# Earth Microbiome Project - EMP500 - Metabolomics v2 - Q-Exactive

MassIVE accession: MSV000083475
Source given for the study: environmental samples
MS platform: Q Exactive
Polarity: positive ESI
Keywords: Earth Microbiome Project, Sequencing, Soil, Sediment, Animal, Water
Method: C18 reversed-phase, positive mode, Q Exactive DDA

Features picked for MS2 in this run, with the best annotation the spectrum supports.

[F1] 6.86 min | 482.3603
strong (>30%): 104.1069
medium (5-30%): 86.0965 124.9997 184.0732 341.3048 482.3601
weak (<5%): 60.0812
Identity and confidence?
LPC O-16:0, C24H52NO6P, [M+H]+ (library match). Belongs to ether lysophosphatidylcholine.
Assigned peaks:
m/z 482.3601 precursor
m/z 184.0732 C5H15NO4P+
m/z 124.9997 C2H6O4P+
m/z 104.1069 C5H14NO+
m/z 86.0965 C5H12N+
m/z 60.0812 C3H10N+

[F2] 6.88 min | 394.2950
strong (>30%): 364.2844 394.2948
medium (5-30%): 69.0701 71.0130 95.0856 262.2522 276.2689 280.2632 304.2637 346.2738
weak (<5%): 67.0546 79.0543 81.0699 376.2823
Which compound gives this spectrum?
The ion is C23H40NO4+.
Assigned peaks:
m/z 394.2948 precursor
m/z 364.2844 C22H38NO3+ loss of CH2O
m/z 346.2738 C22H36NO2+ loss of CH4O2
m/z 304.2637 C20H34NO+ loss of C3H6O3
m/z 280.2632 C18H34NO+
m/z 276.2689 C19H34N+
m/z 262.2522 C18H32N+
m/z 95.0856 C7H11+
m/z 81.0699 C6H9+
m/z 79.0543 C6H7+
m/z 71.0130 C3H3O2+
m/z 69.0701 C5H9+
m/z 67.0546 C5H7+

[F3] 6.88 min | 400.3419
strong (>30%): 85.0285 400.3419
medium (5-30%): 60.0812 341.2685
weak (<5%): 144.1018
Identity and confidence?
The ion is C23H46NO4+. Class: Fatty Acyls.
Assigned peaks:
m/z 400.3419 precursor
m/z 341.2685 C20H37O4+ loss of C3H9N
m/z 85.0285 C4H5O2+
m/z 60.0812 C3H10N+

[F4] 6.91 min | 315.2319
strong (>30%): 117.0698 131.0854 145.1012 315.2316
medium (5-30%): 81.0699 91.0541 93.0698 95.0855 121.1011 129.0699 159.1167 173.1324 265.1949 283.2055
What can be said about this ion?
The ion is C21H31O2+.
Assigned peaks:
m/z 315.2316 precursor
m/z 283.2055 C20H27O+ loss of CH4O
m/z 265.1949 C20H25+ loss of CH6O2
m/z 173.1324 C13H17+
m/z 159.1167 C12H15+
m/z 145.1012 C11H13+
m/z 131.0854 C10H11+
m/z 129.0699 C10H9+
m/z 121.1011 C9H13+
m/z 117.0698 C9H9+
m/z 95.0855 C7H11+
m/z 93.0698 C7H9+
m/z 91.0541 C7H7+
m/z 81.0699 C6H9+

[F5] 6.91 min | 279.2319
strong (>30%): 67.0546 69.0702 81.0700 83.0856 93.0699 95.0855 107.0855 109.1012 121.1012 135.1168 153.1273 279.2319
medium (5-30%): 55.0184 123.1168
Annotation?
The ion is C18H31O2+.
Assigned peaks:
m/z 279.2319 precursor
m/z 153.1273 C10H17O+
m/z 135.1168 C10H15+
m/z 123.1168 C9H15+
m/z 121.1012 C9H13+
m/z 109.1012 C8H13+
m/z 107.0855 C8H11+
m/z 95.0855 C7H11+
m/z 93.0699 C7H9+
m/z 83.0856 C6H11+
m/z 81.0700 C6H9+
m/z 69.0702 C5H9+
m/z 67.0546 C5H7+
m/z 55.0184 C3H3O+

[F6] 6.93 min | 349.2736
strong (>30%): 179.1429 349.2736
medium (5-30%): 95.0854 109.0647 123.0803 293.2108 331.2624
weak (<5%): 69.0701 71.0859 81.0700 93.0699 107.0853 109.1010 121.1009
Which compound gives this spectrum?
The ion is C22H37O3+.
Assigned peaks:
m/z 349.2736 precursor
m/z 331.2624 C22H35O2+ loss of H2O
m/z 293.2108 C18H29O3+ loss of C4H8
m/z 179.1429 C12H19O+
m/z 123.0803 C8H11O+
m/z 109.0647 C7H9O+
m/z 95.0854 C7H11+
m/z 81.0700 C6H9+
m/z 69.0701 C5H9+

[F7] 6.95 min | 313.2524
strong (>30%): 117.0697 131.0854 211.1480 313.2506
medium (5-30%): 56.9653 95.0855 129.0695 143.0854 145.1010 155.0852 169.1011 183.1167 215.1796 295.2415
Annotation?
The ion is C22H33O+.
Assigned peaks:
m/z 313.2506 precursor
m/z 295.2415 C22H31+ loss of H2O
m/z 215.1796 C16H23+ loss of C6H10O
m/z 211.1480 C16H19+
m/z 183.1167 C14H15+
m/z 169.1011 C13H13+
m/z 155.0852 C12H11+
m/z 145.1010 C11H13+
m/z 143.0854 C11H11+
m/z 131.0854 C10H11+
m/z 129.0695 C10H9+
m/z 117.0697 C9H9+
m/z 95.0855 C7H11+

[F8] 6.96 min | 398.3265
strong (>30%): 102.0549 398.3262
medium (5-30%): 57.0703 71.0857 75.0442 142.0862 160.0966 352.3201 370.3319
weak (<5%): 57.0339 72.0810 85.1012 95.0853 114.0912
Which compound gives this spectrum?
Tentative composition C23H44NO4+. Class: Carboxylic acids and derivatives.
Assigned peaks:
m/z 398.3262 precursor
m/z 370.3319 C22H44NO3+ loss of CO
m/z 352.3201 C22H42NO2+ loss of CH2O2
m/z 160.0966 C7H14NO3+
m/z 142.0862 C7H12NO2+
m/z 114.0912 C6H12NO+
m/z 102.0549 C4H8NO2+
m/z 95.0853 C7H11+
m/z 85.1012 C6H13+
m/z 75.0442 C3H7O2+
m/z 72.0810 C4H10N+
m/z 71.0857 C5H11+
m/z 57.0703 C4H9+
m/z 57.0339 C3H5O+

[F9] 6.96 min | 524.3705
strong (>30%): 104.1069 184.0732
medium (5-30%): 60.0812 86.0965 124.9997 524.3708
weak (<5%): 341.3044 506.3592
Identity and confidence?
Lipid: LPC 18:0 (C26H54NO7P, [M+H]+).
Assigned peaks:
m/z 524.3708 precursor
m/z 506.3592 C26H53NO6P+ loss of H2O
m/z 184.0732 C5H15NO4P+
m/z 124.9997 C2H6O4P+
m/z 104.1069 C5H14NO+
m/z 86.0965 C5H12N+
m/z 60.0812 C3H10N+

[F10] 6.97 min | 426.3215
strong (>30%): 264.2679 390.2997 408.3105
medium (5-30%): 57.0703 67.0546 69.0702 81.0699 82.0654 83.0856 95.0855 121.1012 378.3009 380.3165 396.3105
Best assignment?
The ion is C24H44NO5+.
Assigned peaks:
m/z 408.3105 C24H42NO4+ loss of H2O
m/z 396.3105 C23H42NO4+ loss of CH2O
m/z 390.2997 C24H40NO3+ loss of 2 H2O
m/z 380.3165 C23H42NO3+ loss of CH2O2
m/z 378.3009 C23H40NO3+ loss of CH4O2
m/z 264.2679 C18H34N+
m/z 121.1012 C9H13+
m/z 95.0855 C7H11+
m/z 83.0856 C6H11+
m/z 82.0654 C5H8N+
m/z 81.0699 C6H9+
m/z 69.0702 C5H9+
m/z 67.0546 C5H7+
m/z 57.0703 C4H9+

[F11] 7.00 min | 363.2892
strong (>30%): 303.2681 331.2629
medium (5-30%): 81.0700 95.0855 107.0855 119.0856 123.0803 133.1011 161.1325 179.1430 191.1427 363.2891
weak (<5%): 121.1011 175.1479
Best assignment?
The ion is C23H39O3+.
Assigned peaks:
m/z 363.2891 precursor
m/z 331.2629 C22H35O2+ loss of CH4O
m/z 303.2681 C21H35O+ loss of C2H4O2
m/z 191.1427 C13H19O+
m/z 179.1430 C12H19O+
m/z 175.1479 C13H19+
m/z 161.1325 C12H17+
m/z 133.1011 C10H13+
m/z 123.0803 C8H11O+
m/z 121.1011 C9H13+
m/z 119.0856 C9H11+
m/z 107.0855 C8H11+
m/z 95.0855 C7H11+
m/z 81.0700 C6H9+

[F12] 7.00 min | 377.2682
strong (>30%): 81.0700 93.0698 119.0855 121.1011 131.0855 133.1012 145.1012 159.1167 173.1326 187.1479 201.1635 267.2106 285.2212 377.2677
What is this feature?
The ion is C23H37O4+.
Assigned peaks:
m/z 377.2677 precursor
m/z 285.2212 C20H29O+ loss of C3H8O3
m/z 267.2106 C20H27+
m/z 201.1635 C15H21+
m/z 187.1479 C14H19+
m/z 173.1326 C13H17+
m/z 159.1167 C12H15+
m/z 145.1012 C11H13+
m/z 133.1012 C10H13+
m/z 131.0855 C10H11+
m/z 121.1011 C9H13+
m/z 119.0855 C9H11+
m/z 93.0698 C7H9+
m/z 81.0700 C6H9+

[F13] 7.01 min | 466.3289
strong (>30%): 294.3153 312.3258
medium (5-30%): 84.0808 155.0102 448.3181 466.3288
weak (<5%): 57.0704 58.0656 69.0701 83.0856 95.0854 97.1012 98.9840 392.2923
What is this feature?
C23H49NO6P+; most likely C23H48NO6P as [M+H]+. No structure assigned. Class: Glycerophospholipids.
Assigned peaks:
m/z 466.3288 precursor
m/z 448.3181 C23H47NO5P+ loss of H2O
m/z 392.2923 C20H43NO4P+ loss of C3H6O2
m/z 312.3258 C20H42NO+
m/z 294.3153 C20H40N+
m/z 155.0102 C3H8O5P+
m/z 84.0808 C5H10N+

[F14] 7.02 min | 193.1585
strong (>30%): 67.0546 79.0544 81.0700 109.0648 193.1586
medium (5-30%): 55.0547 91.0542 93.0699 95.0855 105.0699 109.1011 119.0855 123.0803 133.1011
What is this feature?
The ion is C13H21O+.
Assigned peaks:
m/z 193.1586 precursor
m/z 133.1011 C10H13+ loss of C3H8O
m/z 123.0803 C8H11O+ loss of C5H10
m/z 119.0855 C9H11+ loss of C4H10O
m/z 109.1011 C8H13+ loss of C5H8O
m/z 109.0648 C7H9O+ loss of C6H12
m/z 105.0699 C8H9+ loss of C5H12O
m/z 95.0855 C7H11+ loss of C6H10O
m/z 93.0699 C7H9+
m/z 91.0542 C7H7+
m/z 81.0700 C6H9+
m/z 79.0544 C6H7+
m/z 67.0546 C5H7+
m/z 55.0547 C4H7+

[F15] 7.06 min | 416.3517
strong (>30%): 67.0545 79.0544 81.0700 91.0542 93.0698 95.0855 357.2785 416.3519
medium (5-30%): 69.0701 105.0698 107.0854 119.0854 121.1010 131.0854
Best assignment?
C27H46NO2+; most likely C27H46NO2 as [M]+. No structure assigned.
Assigned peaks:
m/z 416.3519 precursor
m/z 357.2785 C24H37O2+ loss of C3H9N
m/z 131.0854 C10H11+
m/z 121.1010 C9H13+
m/z 119.0854 C9H11+
m/z 107.0854 C8H11+
m/z 105.0698 C8H9+
m/z 95.0855 C7H11+
m/z 93.0698 C7H9+
m/z 91.0542 C7H7+
m/z 81.0700 C6H9+
m/z 79.0544 C6H7+
m/z 69.0701 C5H9+
m/z 67.0545 C5H7+

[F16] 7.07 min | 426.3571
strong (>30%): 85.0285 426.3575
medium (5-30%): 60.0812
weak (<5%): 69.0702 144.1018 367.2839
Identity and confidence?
The ion is C25H48NO4+. Class: Fatty Acyls.
Assigned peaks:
m/z 426.3575 precursor
m/z 85.0285 C4H5O2+
m/z 60.0812 C3H10N+

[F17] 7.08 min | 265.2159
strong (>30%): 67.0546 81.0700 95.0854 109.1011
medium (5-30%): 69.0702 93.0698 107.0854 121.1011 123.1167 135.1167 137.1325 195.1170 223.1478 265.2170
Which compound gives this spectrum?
The ion is C17H29O2+. Class: Fatty Acyls.
Assigned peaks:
m/z 265.2170 precursor
m/z 137.1325 C10H17+
m/z 135.1167 C10H15+
m/z 123.1167 C9H15+
m/z 121.1011 C9H13+
m/z 109.1011 C8H13+
m/z 107.0854 C8H11+
m/z 95.0854 C7H11+
m/z 93.0698 C7H9+
m/z 81.0700 C6H9+
m/z 69.0702 C5H9+
m/z 67.0546 C5H7+

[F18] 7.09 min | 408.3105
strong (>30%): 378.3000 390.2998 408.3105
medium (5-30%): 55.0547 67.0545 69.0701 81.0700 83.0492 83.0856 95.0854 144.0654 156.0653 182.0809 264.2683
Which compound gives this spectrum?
The ion is C24H42NO4+.
Assigned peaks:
m/z 408.3105 precursor
m/z 390.2998 C24H40NO3+ loss of H2O
m/z 378.3000 C23H40NO3+ loss of CH2O
m/z 264.2683 C18H34N+
m/z 182.0809 C9H12NO3+
m/z 156.0653 C7H10NO3+
m/z 144.0654 C6H10NO3+
m/z 95.0854 C7H11+
m/z 83.0856 C6H11+
m/z 83.0492 C5H7O+
m/z 81.0700 C6H9+
m/z 69.0701 C5H9+
m/z 67.0545 C5H7+
m/z 55.0547 C4H7+

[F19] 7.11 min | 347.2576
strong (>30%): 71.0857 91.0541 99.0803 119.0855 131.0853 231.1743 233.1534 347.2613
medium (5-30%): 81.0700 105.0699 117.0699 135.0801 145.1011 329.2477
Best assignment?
The ion is C22H35O3+.
Assigned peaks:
m/z 347.2613 precursor
m/z 329.2477 C22H33O2+ loss of H2O
m/z 233.1534 C15H21O2+
m/z 231.1743 C16H23O+
m/z 145.1011 C11H13+
m/z 135.0801 C9H11O+
m/z 131.0853 C10H11+
m/z 119.0855 C9H11+
m/z 117.0699 C9H9+
m/z 105.0699 C8H9+
m/z 99.0803 C6H11O+
m/z 91.0541 C7H7+
m/z 81.0700 C6H9+
m/z 71.0857 C5H11+

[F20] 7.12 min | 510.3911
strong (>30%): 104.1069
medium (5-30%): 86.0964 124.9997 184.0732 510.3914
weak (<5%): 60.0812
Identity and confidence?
Lipid LPC O-18:0 (C26H56NO6P, [M+H]+), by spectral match. Branching and the place of the chain on the backbone are not determined.
Assigned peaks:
m/z 510.3914 precursor
m/z 184.0732 C5H15NO4P+
m/z 124.9997 C2H6O4P+
m/z 104.1069 C5H14NO+
m/z 86.0964 C5H12N+
m/z 60.0812 C3H10N+

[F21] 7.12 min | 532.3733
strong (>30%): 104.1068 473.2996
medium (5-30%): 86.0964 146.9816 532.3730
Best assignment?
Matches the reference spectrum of LPC O-18:0: C26H56NO6P, ion [M+Na]+. Class: ether lysophosphatidylcholine.
Assigned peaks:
m/z 532.3730 precursor
m/z 473.2996 C23H47NaO6P+ loss of C3H9N
m/z 146.9816 C2H5NaO4P+
m/z 104.1068 C5H14NO+
m/z 86.0964 C5H12N+

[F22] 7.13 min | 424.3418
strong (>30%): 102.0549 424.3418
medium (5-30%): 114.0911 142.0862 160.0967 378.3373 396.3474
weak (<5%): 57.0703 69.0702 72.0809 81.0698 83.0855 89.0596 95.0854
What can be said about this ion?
The ion is C25H46NO4+.
Assigned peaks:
m/z 424.3418 precursor
m/z 396.3474 C24H46NO3+ loss of CO
m/z 378.3373 C24H44NO2+ loss of CH2O2
m/z 160.0967 C7H14NO3+
m/z 142.0862 C7H12NO2+
m/z 114.0911 C6H12NO+
m/z 102.0549 C4H8NO2+

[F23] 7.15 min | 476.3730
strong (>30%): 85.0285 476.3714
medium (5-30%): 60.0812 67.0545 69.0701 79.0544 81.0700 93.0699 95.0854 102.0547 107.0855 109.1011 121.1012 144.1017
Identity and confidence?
The ion is C29H50NO4+.
Assigned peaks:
m/z 476.3714 precursor
m/z 144.1017 C7H14NO2+
m/z 121.1012 C9H13+
m/z 109.1011 C8H13+
m/z 107.0855 C8H11+
m/z 102.0547 C4H8NO2+
m/z 95.0854 C7H11+
m/z 93.0699 C7H9+
m/z 85.0285 C4H5O2+
m/z 81.0700 C6H9+
m/z 79.0544 C6H7+
m/z 69.0701 C5H9+
m/z 67.0545 C5H7+
m/z 60.0812 C3H10N+

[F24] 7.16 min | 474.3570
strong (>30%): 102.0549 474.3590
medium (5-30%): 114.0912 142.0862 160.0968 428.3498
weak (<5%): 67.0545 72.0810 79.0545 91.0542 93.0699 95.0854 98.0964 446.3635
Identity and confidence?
Tentative composition C29H48NO4+. Class: Carboxylic acids and derivatives.
Assigned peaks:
m/z 474.3590 precursor
m/z 160.0968 C7H14NO3+
m/z 142.0862 C7H12NO2+
m/z 114.0912 C6H12NO+
m/z 102.0549 C4H8NO2+

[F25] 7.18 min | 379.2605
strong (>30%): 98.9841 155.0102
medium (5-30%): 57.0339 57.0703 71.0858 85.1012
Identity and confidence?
C19H40O5P+; most likely C19H39O5P as [M+H]+. No structure assigned.
Assigned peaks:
m/z 155.0102 C3H8O5P+
m/z 98.9841 H4O4P+
m/z 85.1012 C6H13+
m/z 71.0858 C5H11+
m/z 57.0703 C4H9+
m/z 57.0339 C3H5O+

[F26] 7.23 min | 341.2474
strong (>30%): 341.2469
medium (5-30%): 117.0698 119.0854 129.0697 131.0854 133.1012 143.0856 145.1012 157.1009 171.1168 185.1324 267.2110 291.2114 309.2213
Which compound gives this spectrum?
The ion is C23H33O2+.
Assigned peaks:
m/z 341.2469 precursor
m/z 309.2213 C22H29O+ loss of CH4O
m/z 291.2114 C22H27+ loss of CH6O2
m/z 267.2110 C20H27+ loss of C3H6O2
m/z 185.1324 C14H17+
m/z 171.1168 C13H15+
m/z 157.1009 C12H13+
m/z 145.1012 C11H13+
m/z 143.0856 C11H11+
m/z 133.1012 C10H13+
m/z 131.0854 C10H11+
m/z 129.0697 C10H9+
m/z 119.0854 C9H11+
m/z 117.0698 C9H9+

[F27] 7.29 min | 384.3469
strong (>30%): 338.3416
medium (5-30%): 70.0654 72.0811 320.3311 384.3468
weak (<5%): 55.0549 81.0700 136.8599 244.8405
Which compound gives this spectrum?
C23H46NO3+; most likely C23H45NO3 as [M+H]+. No structure assigned. Class: Carboxylic acids and derivatives.
Assigned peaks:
m/z 384.3468 precursor
m/z 338.3416 C22H44NO+ loss of CH2O2
m/z 320.3311 C22H42N+ loss of CH2O2 + H2O
m/z 72.0811 C4H10N+
m/z 70.0654 C4H8N+

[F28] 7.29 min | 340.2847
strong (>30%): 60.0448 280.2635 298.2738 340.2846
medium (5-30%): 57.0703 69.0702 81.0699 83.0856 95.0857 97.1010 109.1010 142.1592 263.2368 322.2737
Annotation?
C20H38NO3+; most likely C20H37NO3 as [M+H]+. No structure assigned. Class: Fatty Acyls.
Assigned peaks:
m/z 340.2846 precursor
m/z 322.2737 C20H36NO2+ loss of H2O
m/z 298.2738 C18H36NO2+ loss of C2H2O
m/z 280.2635 C18H34NO+ loss of C2H4O2
m/z 263.2368 C18H31O+ loss of C2H7NO2
m/z 142.1592 C9H20N+
m/z 109.1010 C8H13+
m/z 97.1010 C7H13+
m/z 95.0857 C7H11+
m/z 83.0856 C6H11+
m/z 81.0699 C6H9+
m/z 69.0702 C5H9+
m/z 60.0448 C2H6NO+
m/z 57.0703 C4H9+

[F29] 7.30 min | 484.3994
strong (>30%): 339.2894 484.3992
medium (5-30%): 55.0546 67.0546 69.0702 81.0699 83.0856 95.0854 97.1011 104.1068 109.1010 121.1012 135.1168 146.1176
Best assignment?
Tentative composition C28H54NO5+.
Assigned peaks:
m/z 484.3992 precursor
m/z 339.2894 C21H39O3+
m/z 146.1176 C7H16NO2+
m/z 135.1168 C10H15+
m/z 121.1012 C9H13+
m/z 109.1010 C8H13+
m/z 104.1068 C5H14NO+
m/z 97.1011 C7H13+
m/z 95.0854 C7H11+
m/z 83.0856 C6H11+
m/z 81.0699 C6H9+
m/z 69.0702 C5H9+
m/z 67.0546 C5H7+
m/z 55.0546 C4H7+

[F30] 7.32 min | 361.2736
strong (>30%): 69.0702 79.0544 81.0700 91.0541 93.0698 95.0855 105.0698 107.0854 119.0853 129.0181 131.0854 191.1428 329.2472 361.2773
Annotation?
The ion is C23H37O3+.
Assigned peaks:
m/z 361.2773 precursor
m/z 329.2472 C22H33O2+ loss of CH4O
m/z 191.1428 C13H19O+
m/z 131.0854 C10H11+
m/z 119.0853 C9H11+
m/z 107.0854 C8H11+
m/z 105.0698 C8H9+
m/z 95.0855 C7H11+
m/z 93.0698 C7H9+
m/z 91.0541 C7H7+
m/z 81.0700 C6H9+
m/z 79.0544 C6H7+
m/z 69.0702 C5H9+

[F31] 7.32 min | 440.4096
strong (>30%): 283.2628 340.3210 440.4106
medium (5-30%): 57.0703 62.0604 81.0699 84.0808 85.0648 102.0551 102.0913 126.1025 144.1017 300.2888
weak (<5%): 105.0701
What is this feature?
C27H54NO3+; most likely C27H53NO3 as [M+H]+. No structure assigned. Class: Fatty Acyls.
Assigned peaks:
m/z 440.4106 precursor
m/z 340.3210 C21H42NO2+
m/z 300.2888 C18H38NO2+
m/z 283.2628 C18H35O2+
m/z 144.1017 C7H14NO2+
m/z 102.0913 C5H12NO+
m/z 102.0551 C4H8NO2+
m/z 85.0648 C5H9O+
m/z 84.0808 C5H10N+
m/z 81.0699 C6H9+
m/z 62.0604 C2H8NO+
m/z 57.0703 C4H9+
Candidates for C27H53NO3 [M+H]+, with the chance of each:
CCCCCCCCCCCCCCCC(=O)OCCN1C(C)(C)CC(O)CC1(C)C (in silico) (20%)
not listed (80%)

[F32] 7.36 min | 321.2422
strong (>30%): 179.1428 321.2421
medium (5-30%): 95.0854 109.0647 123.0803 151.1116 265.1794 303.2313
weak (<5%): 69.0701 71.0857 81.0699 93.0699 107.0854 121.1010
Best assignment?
The ion is C20H33O3+.
Assigned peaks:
m/z 321.2421 precursor
m/z 303.2313 C20H31O2+ loss of H2O
m/z 265.1794 C16H25O3+ loss of C4H8
m/z 179.1428 C12H19O+
m/z 151.1116 C10H15O+
m/z 123.0803 C8H11O+
m/z 121.1010 C9H13+
m/z 109.0647 C7H9O+
m/z 107.0854 C8H11+
m/z 95.0854 C7H11+
m/z 93.0699 C7H9+
m/z 81.0699 C6H9+
m/z 71.0857 C5H11+
m/z 69.0701 C5H9+

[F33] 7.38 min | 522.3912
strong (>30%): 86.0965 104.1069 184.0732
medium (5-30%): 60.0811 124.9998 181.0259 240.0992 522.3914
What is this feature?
Lipid LPC O-19:1 (C27H56NO6P, [M+H]+); chains and positions are not fixed.
Assigned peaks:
m/z 522.3914 precursor
m/z 240.0992 C8H19NO5P+
m/z 184.0732 C5H15NO4P+
m/z 181.0259 C5H10O5P+
m/z 124.9998 C2H6O4P+
m/z 104.1069 C5H14NO+
m/z 86.0965 C5H12N+
m/z 60.0811 C3H10N+
